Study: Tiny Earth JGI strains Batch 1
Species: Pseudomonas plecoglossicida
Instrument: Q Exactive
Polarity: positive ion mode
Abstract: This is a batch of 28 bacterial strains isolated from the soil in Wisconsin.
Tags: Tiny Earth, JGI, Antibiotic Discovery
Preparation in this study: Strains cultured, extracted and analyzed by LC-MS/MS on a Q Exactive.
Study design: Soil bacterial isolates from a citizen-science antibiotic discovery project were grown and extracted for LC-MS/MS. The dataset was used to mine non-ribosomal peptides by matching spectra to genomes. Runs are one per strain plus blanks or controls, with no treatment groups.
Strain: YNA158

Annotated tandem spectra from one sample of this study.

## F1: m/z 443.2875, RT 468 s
  70.066	100 "C4H8N+"
  86.097	35 "C5H12N+"
  330.203	24 "C15H28N3O5+ (loss of C6H11NO)"
  443.288	22 "C21H39N4O6+ (precursor)"
  199.109	19 "C9H15N2O3+"
  171.113	18 "C8H15N2O2+"
  72.082	15 "C4H10N+"
  183.150	14 "C10H19N2O+"
  233.150	12 "C10H21N2O4+"
  211.145	11 "C11H19N2O2+"
ID: Likely formula C21H38N4O6 ([M+H]+, ion C21H39N4O6+).

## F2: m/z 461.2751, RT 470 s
  461.275	100 "C22H38N4NaO5+ (precursor)"
  70.066	97 "C4H8N+"
  348.190	55 "C16H27N3NaO4+ (loss of C6H11NO)"
  71.069	24
  169.134	24 "C9H17N2O+"
  362.198	23 "C20H28NO5+ (loss of C2H10N3Na)"
  251.137	22 "C11H20N2NaO3+"
  110.072	22 "C5H8N3+"
  72.082	17 "C4H10N+"
  264.143	17
ID: Likely formula C22H38N4O5 ([M+Na]+, ion C22H38N4NaO5+). Class: Polypeptides. This ion alone may not settle the call.

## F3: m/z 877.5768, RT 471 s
  439.293	100
  326.208	60 "C16H28N3O4+"
  211.145	51 "C11H19N2O2+"
  70.066	49 "C4H8N+"
  229.155	45 "C11H21N2O3+"
  183.150	20 "C10H19N2O+"
  86.097	16 "C5H12N+"
  439.263	4
  195.114	3
  98.061	3
ID: Ion formula C44H77N8O10+; adduct and structure open. Class: Polypeptides.

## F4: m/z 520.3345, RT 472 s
  89.060	100 "C4H9O2+"
  133.086	74 "C6H13O3+"
  177.112	27 "C8H17O4+"
  70.066	25
  511.721	12
  503.308	10 "C22H47O12+ (loss of NH3)"
  87.045	5 "C4H7O2+"
  512.222	5
  86.097	5
  475.727	4
ID: Ion formula C22H50NO12+; adduct and structure open. Class: Organooxygen compounds.

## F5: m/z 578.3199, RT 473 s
  201.124	100 "C9H17N2O3+"
  173.129	64 "C8H17N2O2+"
  72.082	54 "C4H10N+"
  116.071	51 "C5H10NO2+"
  300.193	44 "C14H26N3O4+"
  136.076	36 "C8H10NO+"
  279.135	29 "C14H19N2O4+"
  70.066	23 "C4H8N+"
  381.182	18
  86.097	11 "C5H12N+"
ID: Likely formula C28H43N5O8 ([M+H]+, ion C28H44N5O8+).
Structure candidates for C28H43N5O8 [M+H]+, most likely first: CC(C)CC(NC(=O)C(N)CO)C(=O)NC(C(=O)NC(Cc1ccc(O)cc1)C(=O)N1CCCC1C(=O)O)C(C)C (in silico): 10%; none of these: 90%

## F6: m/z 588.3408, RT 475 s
  70.066	100 "C4H8N+"
  279.135	57 "C14H19N2O4+"
  344.182	33 "C15H26N3O6+"
  211.145	23 "C11H19N2O2+"
  183.150	14 "C10H19N2O+"
  588.343	14 "C30H46N5O7+ (precursor)"
  72.082	14 "C4H10N+"
  227.103	14 "C10H15N2O4+"
  199.108	10 "C9H15N2O3+"
  86.097	8 "C5H12N+"
ID: Likely formula C30H45N5O7 ([M+H]+, ion C30H46N5O7+).
Structure candidates for C30H45N5O7 [M+H]+, most likely first: CC(C)CC(N)C(=O)N1CCCC1C(=O)NC(C(=O)N1CCCC1C(=O)NC(Cc1ccc(O)cc1)C(=O)O)C(C)C (in silico): 8%; CCC(C)C(NC(=O)C1CCCN1)C(=O)NC(C(=O)N1CCCC1C(=O)NC(Cc1ccc(O)cc1)C(=O)O)C(C)C (in silico): 6%; CCC(C)C(N)C(=O)N1CCCC1C(=O)NC(C(=O)N1CCCC1C(=O)NC(Cc1ccc(O)cc1)C(=O)O)C(C)C (in silico): 4%; none of these: 82%

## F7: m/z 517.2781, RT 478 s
  186.124	100 "C8H16N3O2+"
  214.119	64 "C9H16N3O3+"
  72.082	63 "C4H10N+"
  205.098	41 "C11H13N2O2+"
  304.166	34 "C16H22N3O3+"
  188.071	26 "C11H10NO2+"
  313.188	24 "C14H25N4O4+"
  70.066	23 "C4H8N+"
  169.098	15 "C8H13N2O2+"
  141.103	12 "C7H13N2O+"
ID: Likely formula C25H36N6O6 ([M+H]+, ion C25H37N6O6+).
Structure candidates for C25H36N6O6 [M+H]+, most likely first: CC(C)C(NC(=O)C(N)CC(N)=O)C(=O)NC(C(=O)NC(Cc1c[nH]c2ccccc12)C(=O)O)C(C)C (in silico): 21%; CC(C)C(N)C(=O)NC(CC(N)=O)C(=O)NC(C(=O)NC(Cc1c[nH]c2ccccc12)C(=O)O)C(C)C (in silico): 3%; none of these: 76%

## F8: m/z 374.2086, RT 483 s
  153.139	100 "C9H17N2+"
  70.066	99 "C4H8N+"
  209.129	78 "C11H17N2O2+ (loss of C9H11NO2)"
  84.082	78 "C5H10N+"
  181.134	60 "C10H17N2O+ (loss of C10H11NO3)"
  72.082	43 "C4H10N+"
  374.208	31 "C20H28N3O4+ (precursor)"
  86.097	14 "C5H12N+"
  277.155	13 "C15H21N2O3+ (loss of C5H7NO)"
  116.071	10 "C5H10NO2+"
ID: Likely formula C20H27N3O4 ([M+H]+, ion C20H28N3O4+).

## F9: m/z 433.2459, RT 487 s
  70.066	100 "C4H8N+"
  120.081	38 "C8H10N+"
  86.097	35 "C5H12N+"
  320.161	32 "C16H22N3O4+ (loss of C6H11NO)"
  155.082	27 "C7H11N2O2+"
  433.246	13 "C22H33N4O5+ (precursor)"
  127.087	12 "C6H11N2O+"
  72.082	12 "C4H10N+"
  116.071	11 "C5H10NO2+"
  223.109	10 "C11H15N2O3+"
ID: Likely formula C22H32N4O5 ([M+H]+, ion C22H33N4O5+).

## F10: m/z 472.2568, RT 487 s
  70.066	100 "C4H8N+"
  359.172	43 "C18H23N4O4+ (loss of C6H11NO)"
  245.093	42 "C13H13N2O3+"
  472.256	35 "C24H34N5O5+ (precursor)"
  183.150	32 "C10H19N2O+"
  211.145	29 "C11H19N2O2+"
  159.092	28 "C10H11N2+"
  262.119	27 "C13H16N3O3+"
  256.145	23 "C15H18N3O+"
  86.097	20 "C5H12N+"
ID: Likely formula C24H33N5O5 ([M+H]+, ion C24H34N5O5+).
Structure candidates for C24H33N5O5 [M+H]+, most likely first: CC(C)CC(N)C(=O)N1CCCC1C(=O)NC(Cc1c[nH]c2ccccc12)C(=O)NCC(=O)O (in silico): 11%; CCC(C)C(N)C(=O)N1CCCC1C(=O)NC(Cc1c[nH]c2ccccc12)C(=O)NCC(=O)O (in silico): 4%; none of these: 85%

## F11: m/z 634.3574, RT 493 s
  70.066	100 "C4H8N+"
  296.161	61 "C14H22N3O4+"
  208.109	47 "C10H14N3O2+"
  268.166	34 "C13H22N3O3+"
  339.204	32 "C16H27N4O4+"
  86.097	30 "C5H12N+"
  278.150	28 "C14H20N3O3+"
  634.357	28 "C30H48N7O8+ (precursor)"
  616.346	26 "C30H46N7O7+ (loss of H2O)"
  322.177	24 "C16H24N3O4+"
ID: Likely formula C30H47N7O8 ([M+H]+, ion C30H48N7O8+).

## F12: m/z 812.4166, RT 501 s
  212.104	100 "C9H14N3O3+"
  70.066	98 "C4H8N+"
  497.273	88
  286.177	68 "C13H24N3O4+"
  183.150	65 "C10H19N2O+"
  86.097	57 "C5H12N+"
  211.145	28 "C11H19N2O2+"
  422.241	24
  309.157	11
  167.082	11 "C8H11N2O2+"
ID: Ion formula C35H58N9O13+; adduct and structure open.

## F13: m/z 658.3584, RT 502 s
  70.066	100 "C4H8N+"
  357.214	97 "C16H29N4O5+"
  183.150	76 "C10H19N2O+"
  147.077	53 "C5H11N2O3+"
  127.087	36 "C6H11N2O+"
  155.082	33 "C7H11N2O2+"
  211.145	26 "C11H19N2O2+"
  130.050	23 "C5H8NO3+"
  284.140	23 "C16H18N3O2+"
  361.196	22
ID: Likely formula C32H47N7O8 ([M+H]+, ion C32H48N7O8+).

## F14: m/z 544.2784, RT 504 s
  70.066	100 "C4H8N+"
  544.279	38 "C27H38N5O7+ (precursor)"
  199.108	34 "C9H15N2O3+"
  227.103	34 "C10H15N2O4+"
  431.193	28 "C21H27N4O6+ (loss of C6H11NO)"
  211.145	20 "C11H19N2O2+"
  316.130	20 "C16H18N3O4+"
  183.150	18 "C10H19N2O+"
  86.097	17 "C5H12N+"
  340.187	12 "C16H26N3O5+"
ID: Likely formula C27H37N5O7 ([M+H]+, ion C27H38N5O7+).
Structure candidates for C27H37N5O7 [M+H]+, most likely first: CC(C)CC(N)C(=O)N1CCCC1C(=O)NC(CCC(=O)O)C(=O)NC(Cc1c[nH]c2ccccc12)C(=O)O (in silico): 9%; CCC(C)C(N)C(=O)N1CCCC1C(=O)NC(CCC(=O)O)C(=O)NC(Cc1c[nH]c2ccccc12)C(=O)O (in silico): 6%; none of these: 85%

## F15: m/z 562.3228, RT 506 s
  70.066	100 "C4H8N+"
  229.155	53 "C11H21N2O3+"
  562.324	26 "C28H44N5O7+ (precursor)"
  120.082	24 "C8H10N+"
  86.097	16 "C5H12N+"
  155.082	12 "C7H11N2O2+"
  245.129	7 "C14H17N2O2+"
  72.082	7 "C4H10N+"
  136.076	7 "C8H10NO+"
  217.134	7 "C13H17N2O+"
ID: Likely formula C28H43N5O7 ([M+H]+, ion C28H44N5O7+).

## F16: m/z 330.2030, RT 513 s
  128.107	100 "C7H14NO+"
  72.082	23 "C4H10N+"
  70.066	22 "C4H8N+"
  213.124	21 "C10H17N2O3+ (loss of C5H11NO2)"
  86.097	19 "C5H12N+"
  217.119	19 "C9H17N2O4+ (loss of C6H11NO)"
  195.113	19 "C10H15N2O2+ (loss of C5H13NO3)"
  118.087	15 "C5H12NO2+"
  139.123	12 "C8H15N2+ (loss of C7H13NO5)"
  185.129	11 "C9H17N2O2+ (loss of C6H11NO3)"
ID: Ion formula C15H28N3O5+; adduct and structure open.

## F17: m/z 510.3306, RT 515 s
  326.208	100 "C16H28N3O4+ (loss of C9H16N2O2)"
  70.066	71 "C4H8N+"
  229.155	63 "C11H21N2O3+"
  86.097	11 "C5H12N+"
  157.134	5 "C8H17N2O+"
  126.055	5 "C6H8NO2+"
  183.150	2
  116.071	2
  199.119	2
  98.061	2
ID: Likely formula C25H43N5O6 ([M+H]+, ion C25H44N5O6+). Class: Polypeptides.

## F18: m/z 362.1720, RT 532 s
  70.066	100 "C4H8N+"
  197.093	21 "C9H13N2O3+ (loss of C9H11NO2)"
  265.119	16 "C13H17N2O4+ (loss of C5H7NO)"
  141.103	14 "C7H13N2O+"
  178.087	12 "C10H12NO2+ (loss of C8H12N2O3)"
  169.097	11 "C8H13N2O2+ (loss of C10H11NO3)"
  362.172	10 "C18H24N3O5+ (precursor)"
  116.071	9 "C5H10NO2+"
  132.081	6 "C9H10N+"
  120.081	6 "C8H10N+"
ID: Likely formula C18H23N3O5 ([M+H]+, ion C18H24N3O5+).

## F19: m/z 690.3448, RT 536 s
  690.345	100 "C30H49N7NaO10+ (precursor)"
  462.234	52
  575.317	45 "C26H44N6NaO7+ (loss of C4H5NO3)"
  365.180	17
  577.260	16 "C24H38N6NaO9+ (loss of C6H11NO)"
  347.170	12 "C15H24N4NaO4+"
  349.149	11
  319.175	9 "C14H24N4NaO3+"
  348.153	8
  70.066	6 "C4H8N+"
ID: Likely formula C30H49N7O10 ([M+Na]+, ion C30H49N7NaO10+).

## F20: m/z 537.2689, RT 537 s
  70.066	100 "C4H8N+"
  212.104	85 "C9H14N3O3+"
  213.088	53 "C9H13N2O4+"
  424.184	44 "C18H26N5O7+ (loss of C6H11NO)"
  326.172	24 "C15H24N3O5+"
  537.270	23 "C24H37N6O8+ (precursor)"
  184.109	21 "C8H14N3O2+"
  167.082	19 "C8H11N2O2+"
  86.097	16 "C5H12N+"
  185.093	14 "C8H13N2O3+"
ID: Likely formula C24H36N6O8 ([M+H]+, ion C24H37N6O8+).

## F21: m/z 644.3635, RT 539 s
  343.162	100
  86.097	69 "C5H12N+"
  230.078	59 "C8H12N3O5+"
  456.247	42 "C20H34N5O7+ (loss of C8H16N2O3)"
  70.066	28 "C4H8N+"
  344.183	15 "C15H26N3O6+"
  202.083	15 "C7H12N3O4+"
  199.181	7 "C11H23N2O+"
  315.167	7
  227.176	5 "C12H23N2O2+"
ID: Likely formula C28H49N7O10 ([M+H]+, ion C28H50N7O10+).

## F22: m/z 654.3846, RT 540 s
  427.257	100 "C20H35N4O6+"
  70.066	53 "C4H8N+"
  86.097	27 "C5H12N+"
  183.150	24 "C10H19N2O+"
  211.145	14 "C11H19N2O2+"
  200.140	14 "C9H18N3O2+"
  330.203	13 "C15H28N3O5+"
  244.130	7 "C10H18N3O4+"
  245.132	6
  147.077	5 "C5H11N2O3+"
ID: Likely formula C30H51N7O9 ([M+H]+, ion C30H52N7O9+). Class: Polypeptides.
Structure candidates for C30H51N7O9 [M+H]+, most likely first: CCC(C)C(NC(=O)C(N)CC(N)=O)C(=O)N1CCCC1C(=O)N1CCCC1C(=O)NC(CC(C)C)C(=O)NC(C(=O)O)C(C)O: 52%; CC(C)CC(NC(=O)C1CCCN1C(=O)C1CCCN1C(=O)C(CC(C)C)NC(=O)C(N)CC(N)=O)C(=O)NC(C(=O)O)C(C)O: 6%; CCC(C)C(NC(=O)C1CCCN1C(=O)C1CCCN1C(=O)C(NC(=O)C(N)CC(N)=O)C(C)CC)C(=O)NC(C(=O)O)C(C)O (in silico): 3%; none of these: 39%

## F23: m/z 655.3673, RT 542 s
  427.256	100
  70.066	53 "C4H8N+"
  211.145	23 "C11H19N2O2+"
  86.097	22 "C5H12N+"
  183.150	21 "C10H19N2O+"
  330.204	14 "C15H28N3O5+"
  428.260	10
  308.198	8 "C16H26N3O3+"
  195.113	5 "C10H15N2O2+"
  229.155	4 "C11H21N2O3+"
ID: Likely formula C30H50N6O10 ([M+H]+, ion C30H51N6O10+).

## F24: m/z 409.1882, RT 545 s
  132.081	100 "C9H10N+"
  216.114	94 "C12H14N3O+ (loss of C10H11NO3)"
  244.109	77 "C13H14N3O2+ (loss of C9H11NO2)"
  187.087	72 "C11H11N2O+"
  70.066	46 "C4H8N+"
  85.040	30 "C3H5N2O+"
  169.134	25 "C9H17N2O+"
  86.097	18 "C5H12N+"
  159.092	17 "C10H11N2+"
  120.081	16 "C8H10N+"
ID: Ion formula C22H25N4O4+; adduct and structure open. Class: Carboxylic acids and derivatives.

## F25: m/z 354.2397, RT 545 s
  70.066	100 "C4H8N+"
  167.155	90 "C10H19N2+ (loss of C8H13NO4)"
  86.097	83 "C5H12N+"
  98.097	63 "C6H12N+"
  223.145	63 "C12H19N2O2+ (loss of C6H13NO2)"
  195.150	59 "C11H19N2O+ (loss of C7H13NO3)"
  354.239	34 "C18H32N3O4+ (precursor)"
  84.082	26 "C5H10N+"
  103.076	15 "C5H11O2+"
  257.186	15 "C13H25N2O3+ (loss of C5H7NO)"
ID: Likely formula C18H31N3O4 ([M+H]+, ion C18H32N3O4+).

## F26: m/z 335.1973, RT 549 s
  124.076	100 "C7H10NO+"
  141.103	49 "C7H13N2O+ (loss of C11H14O3)"
  70.066	10 "C4H8N+"
  195.102	10 "C11H15O3+ (loss of C7H12N2O)"
  289.141	6
  201.124	4
  86.097	4
  96.082	3
ID: Likely formula C18H26N2O4 ([M+H]+, ion C18H27N2O4+).

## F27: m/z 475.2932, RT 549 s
  70.066	100 "C4H8N+"
  183.150	46 "C10H19N2O+"
  211.145	45 "C11H19N2O2+"
  169.134	42 "C9H17N2O+"
  475.293	40 "C25H39N4O5+ (precursor)"
  197.129	34 "C10H17N2O2+"
  86.097	29 "C5H12N+"
  72.082	24 "C4H10N+"
  362.208	21 "C19H28N3O4+ (loss of C6H11NO)"
  245.129	17 "C14H17N2O2+"
ID: Likely formula C25H38N4O5 ([M+H]+, ion C25H39N4O5+).
Structure candidates for C25H38N4O5 [M+H]+, most likely first: CC(C)CC(NC(=O)C1CCCN1C(=O)C(N)C(C)C)C(=O)NC(Cc1ccccc1)C(=O)O (in silico): 9%; CCC(C)C(NC(=O)C1CCCN1C(=O)C(N)C(C)C)C(=O)NC(Cc1ccccc1)C(=O)O (in silico): 4%; none of these: 87%

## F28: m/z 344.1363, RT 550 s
  144.045	100 "C9H6NO+"
  281.104	56 "C15H13N4O2+ (loss of CH5NO2)"
  70.066	25 "C4H8N+"
  344.136	17 "C16H18N5O4+ (precursor)"
  116.071	8 "C5H10NO2+"
  298.131	8 "C15H16N5O2+ (loss of CH2O2)"
  95.061	7 "C5H7N2+"
  86.097	7 "C5H12N+"
  138.067	4 "C6H8N3O+"
  326.125	3
ID: Likely formula C16H17N5O4 ([M+H]+, ion C16H18N5O4+).

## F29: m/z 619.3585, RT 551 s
  181.073	100 "C7H9N4O2+"
  341.183	95 "C15H25N4O5+"
  294.157	90 "C13H20N5O3+"
  70.066	78 "C4H8N+"
  211.145	58 "C11H19N2O2+"
  244.130	58 "C10H18N3O4+"
  153.077	53 "C6H9N4O+"
  183.150	50 "C10H19N2O+"
  110.072	29 "C5H8N3+"
  326.208	26 "C16H28N3O4+"
ID: Likely formula C29H46N8O7 ([M+H]+, ion C29H47N8O7+).

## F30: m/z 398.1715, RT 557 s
  227.118	100 "C14H15N2O+ (loss of C7H9NO4)"
  255.113	71 "C15H15N2O2+ (loss of C6H9NO3)"
  283.109	24 "C16H15N2O3+ (loss of C5H9NO2)"
  70.066	18 "C4H8N+"
  398.172	9 "C21H24N3O5+ (precursor)"
  130.066	5 "C9H8N+"
  136.062	5
  109.077	4
  72.082	3
ID: Likely formula C21H23N3O5 ([M+H]+, ion C21H24N3O5+).

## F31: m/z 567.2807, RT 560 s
  70.066	100 "C4H8N+"
  454.196	95 "C22H29N3NaO6+ (loss of C6H11NO)"
  567.281	85 "C28H40N4NaO7+ (precursor)"
  217.119	47 "C9H17N2O4+"
  229.155	37 "C11H21N2O3+"
  357.144	21 "C17H22N2NaO5+"
  226.144	19 "C12H20NO3+"
  311.138	15 "C16H20N2NaO3+"
  424.186	8 "C21H27N3NaO5+ (loss of C7H13NO2)"
  109.077	7 "C6H9N2+"
ID: Ion formula C28H40N4NaO7+; adduct and structure open. This ion alone may not settle the call.

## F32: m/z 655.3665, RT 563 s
  427.256	100
  70.066	44 "C4H8N+"
  86.097	16 "C5H12N+"
  183.150	15 "C10H19N2O+"
  211.145	12 "C11H19N2O2+"
  330.203	12
  126.055	9 "C6H8NO2+"
  308.197	7 "C16H26N3O3+"
  195.113	6 "C10H15N2O2+"
  360.193	5 "C19H26N3O4+"
ID: Likely formula C30H50N6O10 ([M+H]+, ion C30H51N6O10+). Class: Polypeptides.

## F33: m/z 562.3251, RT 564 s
  70.066	100 "C4H8N+"
  217.134	26 "C13H17N2O+"
  136.076	26 "C8H10NO+"
  229.155	23 "C11H21N2O3+"
  120.081	20 "C8H10N+"
  155.082	18 "C7H11N2O2+"
  245.129	13 "C14H17N2O2+"
  127.087	13 "C6H11N2O+"
  233.129	11 "C13H17N2O2+"
  261.124	9 "C14H17N2O3+"
ID: Likely formula C28H43N5O7 ([M+H]+, ion C28H44N5O7+).

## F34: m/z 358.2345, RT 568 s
  156.139	100 "C9H18NO+"
  358.235	19 "C17H32N3O5+ (precursor)"
  70.066	13 "C4H8N+"
  223.145	9 "C12H19N2O2+ (loss of C5H13NO3)"
  241.155	7 "C12H21N2O3+ (loss of C5H11NO2)"
  116.071	6 "C5H10NO2+"
  255.023	6
  88.076	6 "C4H10NO+"
  167.155	5 "C10H19N2+ (loss of C7H13NO5)"
  213.160	4 "C11H21N2O2+ (loss of C6H11NO3)"
ID: Ion formula C17H32N3O5+; adduct and structure open.

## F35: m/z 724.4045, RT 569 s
  70.066	100 "C4H8N+"
  183.150	78 "C10H19N2O+"
  337.225	70 "C17H29N4O3+"
  480.283	65 "C23H38N5O6+"
  365.219	63
  155.082	62 "C7H11N2O2+"
  252.135	43 "C12H18N3O3+"
  245.129	32 "C14H17N2O2+"
  217.134	28 "C13H17N2O+"
  211.145	23 "C11H19N2O2+"
ID: Likely formula C37H53N7O8 ([M+H]+, ion C37H54N7O8+). Class: Polypeptides.
Structure candidates for C37H53N7O8 [M+H]+, most likely first: CCC(C)C(NC(=O)C1CCCN1C(=O)CNC(=O)C1CCCN1C(=O)C(Cc1ccccc1)NC(=O)C1CCCN1)C(=O)N1CCCC1C(=O)O (in silico): 9%; CC(C)CC(NC(=O)C1CCCN1C(=O)CNC(=O)C1CCCN1C(=O)C(Cc1ccccc1)NC(=O)C1CCCN1)C(=O)N1CCCC1C(=O)O (in silico): 3%; none of these: 88%

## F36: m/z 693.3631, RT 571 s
  183.150	100 "C10H19N2O+"
  70.066	89 "C4H8N+"
  392.219	55 "C20H30N3O5+"
  211.145	46 "C11H19N2O2+"
  155.082	41 "C7H11N2O2+"
  127.087	38 "C6H11N2O+"
  86.097	19 "C5H12N+"
  284.140	16 "C16H18N3O2+"
  120.081	16 "C8H10N+"
  217.134	13 "C13H17N2O+"
ID: Likely formula C36H48N6O8 ([M+H]+, ion C36H49N6O8+). Class: Polypeptides.

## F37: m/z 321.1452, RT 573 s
  174.056	100 "C10H8NO2+ (loss of C6H13NO3)"
  146.060	63 "C9H8NO+ (loss of C7H13NO4)"
  192.066	56 "C10H10NO3+ (loss of C6H11NO2)"
  237.088	35 "C11H13N2O4+ (loss of C5H8O)"
  136.076	30 "C8H10NO+ (loss of C8H11NO4)"
  202.050	30 "C11H8NO3+ (loss of C5H13NO2)"
  94.066	26 "C6H8N+"
  220.061	24 "C11H10NO4+ (loss of C5H11NO)"
  102.092	24 "C5H12NO+"
  85.065	22 "C5H9O+"
ID: Likely formula C16H20N2O5 ([M+H]+, ion C16H21N2O5+).
Structure candidates for C16H20N2O5 [M+H]+, most likely first: CCCCC(=O)NC(CC(=O)c1ccccc1NC=O)C(=O)O (in silico): 13%; CC(C)CC(=O)NC(CC(=O)c1ccccc1NC=O)C(=O)O (in silico): 6%; none of these: 81%

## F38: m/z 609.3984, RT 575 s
  70.066	100 "C4H8N+"
  183.150	90 "C10H19N2O+"
  211.145	83 "C11H19N2O2+"
  286.177	82 "C13H24N3O4+"
  86.097	37 "C5H12N+"
  609.398	22 "C30H53N6O7+ (precursor)"
  155.082	11 "C7H11N2O2+"
  189.124	10 "C8H17N2O3+"
  337.224	10
  324.229	8 "C17H30N3O3+"
ID: Likely formula C30H52N6O7 ([M+H]+, ion C30H53N6O7+).
